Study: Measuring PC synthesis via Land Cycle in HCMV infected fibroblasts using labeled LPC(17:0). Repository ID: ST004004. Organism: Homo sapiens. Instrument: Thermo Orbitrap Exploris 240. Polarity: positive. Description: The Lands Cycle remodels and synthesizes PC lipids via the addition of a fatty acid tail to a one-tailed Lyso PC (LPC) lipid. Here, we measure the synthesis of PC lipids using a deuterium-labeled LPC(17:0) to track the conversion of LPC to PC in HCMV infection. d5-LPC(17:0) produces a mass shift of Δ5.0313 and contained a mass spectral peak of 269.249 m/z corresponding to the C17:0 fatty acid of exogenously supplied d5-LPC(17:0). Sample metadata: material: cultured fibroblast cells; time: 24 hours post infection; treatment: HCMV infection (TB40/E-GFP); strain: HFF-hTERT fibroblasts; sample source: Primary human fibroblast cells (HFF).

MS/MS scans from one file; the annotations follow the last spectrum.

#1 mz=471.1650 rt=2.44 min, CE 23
471.165 (999, precursor), 403.102 (275, C20H19O9+), 193.049 (161, C10H9O4+), 217.086 (50, C13H13O3+), 261.112 (44, C15H17O4+), 69.070 (43, C5H9+), 199.075 (27, C13H11O2+), 149.023 (24, C8H5O3+), 424.954 (20), 134.890 (16), 222.791 (15), 101.080 (14), 95.991 (13), 384.297 (13)
#2 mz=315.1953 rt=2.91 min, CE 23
315.195 (999, precursor), 187.112 (163, C13H15O+), 265.788 (23), 50.996 (21), 61.885 (20), 281.309 (20)
#3 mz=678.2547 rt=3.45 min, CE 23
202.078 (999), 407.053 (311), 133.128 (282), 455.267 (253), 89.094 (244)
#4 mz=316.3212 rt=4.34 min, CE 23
316.321 (999, precursor), 298.311 (789, C19H40NO+), 202.077 (310), 60.044 (185, C2H6NO+), 193.888 (65)
#5 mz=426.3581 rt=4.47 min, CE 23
426.358 (999, precursor), 202.078 (100), 85.028 (50, C4H5O2+), 203.081 (26), 367.283 (26, C22H39O4+), 60.081 (23, C3H10N+), 195.969 (20), 100.130 (20), 182.029 (20), 78.918 (19)
#6 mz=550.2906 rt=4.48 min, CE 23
507.248 (999, C25H41NaO7P+), 550.290 (883, precursor), 164.008 (449, C2H8NNaO4P+), 202.078 (197), 387.289 (151, C25H39O3+), 409.272 (121), 120.966 (84), 184.073 (59), 510.167 (47), 71.049 (36), 212.903 (35), 178.983 (34)
#7 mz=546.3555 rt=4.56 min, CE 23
184.073 (999, C5H15NO4P+), 546.356 (144, precursor), 528.346 (40), 202.078 (37)
#8 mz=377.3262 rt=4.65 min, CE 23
195.123 (999, C8H19O5+), 377.326 (686, precursor), 133.086 (670), 89.060 (601), 202.078 (556), 57.070 (425, C4H9+), 209.117 (209), 71.085 (204, C5H11+), 85.101 (180, C6H13+), 236.899 (165), 61.063 (156), 94.978 (130)
#9 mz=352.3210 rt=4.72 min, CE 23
335.294 (999, C22H39O2+), 352.322 (531, precursor), 202.078 (523), 317.284 (156, C22H37O+), 95.085 (121, C7H11+), 136.970 (107), 85.931 (100), 170.123 (99), 69.935 (97)
#10 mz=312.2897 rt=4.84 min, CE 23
312.290 (999, precursor), 62.060 (606, C2H8NO+), 202.078 (116), 295.263 (80, C19H35O2+), 160.953 (28), 239.885 (27), 157.038 (27)
#11 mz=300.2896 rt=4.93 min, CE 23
62.060 (999, C2H8NO+), 300.290 (879, precursor), 202.077 (271), 283.263 (160, C18H35O2+), 174.062 (72), 70.047 (58), 160.928 (54), 218.248 (54), 152.184 (54)
#12 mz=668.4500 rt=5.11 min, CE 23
184.073 (999, C5H15NO4P+), 202.078 (67), 637.427 (46)
#13 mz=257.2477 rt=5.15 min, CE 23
57.070 (999, C4H9+), 71.086 (514, C5H11+)
#14 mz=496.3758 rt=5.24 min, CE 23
496.377 (999, precursor), 104.107 (650, C5H14NO+), 202.078 (147), 283.175 (139), 184.074 (120, C5H15NO4P+), 429.155 (59), 89.060 (55), 133.086 (53), 199.819 (43), 120.137 (42), 469.409 (42), 335.366 (42), 166.867 (41), 74.934 (37), 75.107 (37)
#15 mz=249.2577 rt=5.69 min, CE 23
249.258 (999, precursor), 95.086 (693, C7H11+), 109.101 (505, C8H13+), 81.070 (403, C6H9+), 123.117 (208, C9H15+), 97.101 (194, C7H13+), 67.054 (187, C5H7+), 83.086 (157, C6H11+), 137.133 (111, C10H17+), 111.117 (99, C8H15+), 69.070 (95, C5H9+), 151.148 (70, C11H19+), 57.070 (50, C4H9+), 179.180 (37, C13H23+), 71.085 (27), 165.164 (26), 55.054 (25)
#16 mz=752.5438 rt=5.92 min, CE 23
184.073 (999, C5H15NO4P+), 202.078 (349), 720.517 (120, C38H75NO9P+), 179.121 (88), 181.877 (78), 95.029 (75)
#17 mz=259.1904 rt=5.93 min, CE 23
129.055 (999, C6H9O3+), 147.065 (462, C6H11O4+), 111.044 (363, C6H7O2+), 202.078 (215), 101.060 (147, C5H9O2+), 71.086 (135, C5H11+), 57.070 (92, C4H9+), 143.071 (50, C7H11O3+), 91.887 (47), 157.063 (44), 97.903 (39), 71.993 (36)
#18 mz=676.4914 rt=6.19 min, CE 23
184.073 (999, C5H15NO4P+), 676.492 (196, precursor), 202.078 (66)

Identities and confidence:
1 (471.1650): Formula only (level 4): C25H26O9, [M+H]+.
2 (315.1953): Composition C20H27O3+; not identified further.
Ranked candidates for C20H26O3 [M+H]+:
0.15 CC(C)c1ccc2c(c1)C(=O)CC1C(C)(C(=O)O)CCCC21C
0.03 CCC1(CC=C2CCCc3cc(OC)ccc32)C(=O)CCC1O
0.82 other
3 (678.2547): Best formula C36H30F3N9O2 as [M+H]+; not identified further.
4 (316.3212): Composition C19H42NO2+; not identified further.
5 (426.3581): acylcarnitine; CAR 18:1; C25H47NO4; [M+H]+.
6 (550.2906): Composition C27H46NNaO7P+; not identified further.
7 (546.3555): C28H53NO7P+; most likely C28H52NO7P as [M+H]+. No structure assigned. Likely class: Glycerophospholipids.
8 (377.3262): C21H45O5+; most likely C21H44O5 as [M+H]+. No structure assigned.
9 (352.3210): Composition C22H42NO2+; not identified further.
10 (312.2897): NAE 17:1, C19H37NO2, [M+H]+; N-acylethanolamine by its class-specific fragments. Double-bond position and branching are not determined.
11 (300.2896): N-acylethanolamine; NAE 16:0; C18H37NO2; [M+H]+. The spectrum gives chain length, not branching or attachment site.
12 (668.4500): Composition C33H67NO10P+; not identified further. Another ion of the same compound would help confirm this.
13 (257.2477): Composition C16H33O2+; not identified further.
Ranked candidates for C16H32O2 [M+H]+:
0.16 Butyl laurate, CCCCCCCCCCCC(=O)OCCCC
0.12 Methyl pentadecanoate, CCCCCCCCCCCCCCC(=O)OC
0.07 Palmitic acid, CCCCCCCCCCCCCCCC(=O)O
0.05 Tetradecyl acetate, CCCCCCCCCCCCCCOC(C)=O
0.60 other
14 (496.3758): C25H55NO6P+; most likely C25H54NO6P as [M+H]+. No structure assigned.
Ranked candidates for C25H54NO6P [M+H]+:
0.10 1-O-Hexadecyl-2-O-methyl-rac-glycero-3-phosphocholine, CCCCCCCCCCCCCCCCOCC(COP(=O)([O-])OCC[N+](C)(C)C)OC
0.06 1-O-hexadecyl-2-C-methyl-3-phosphatidylcholine, CCCCCCCCCCCCCCCCOCC(C)(O)COP(=O)([O-])OCC[N+](C)(C)C
0.84 other
15 (249.2577): Composition C18H33+; not identified further.
16 (752.5438): Composition C39H79NO10P+; not identified further. Another ion of the same compound would help confirm this.
17 (259.1904): C14H27O4+; most likely C14H26O4 as [M+H]+. No structure assigned.
18 (676.4914): Level 3: PC 28:1 | C36H70NO8P | [M+H]+.
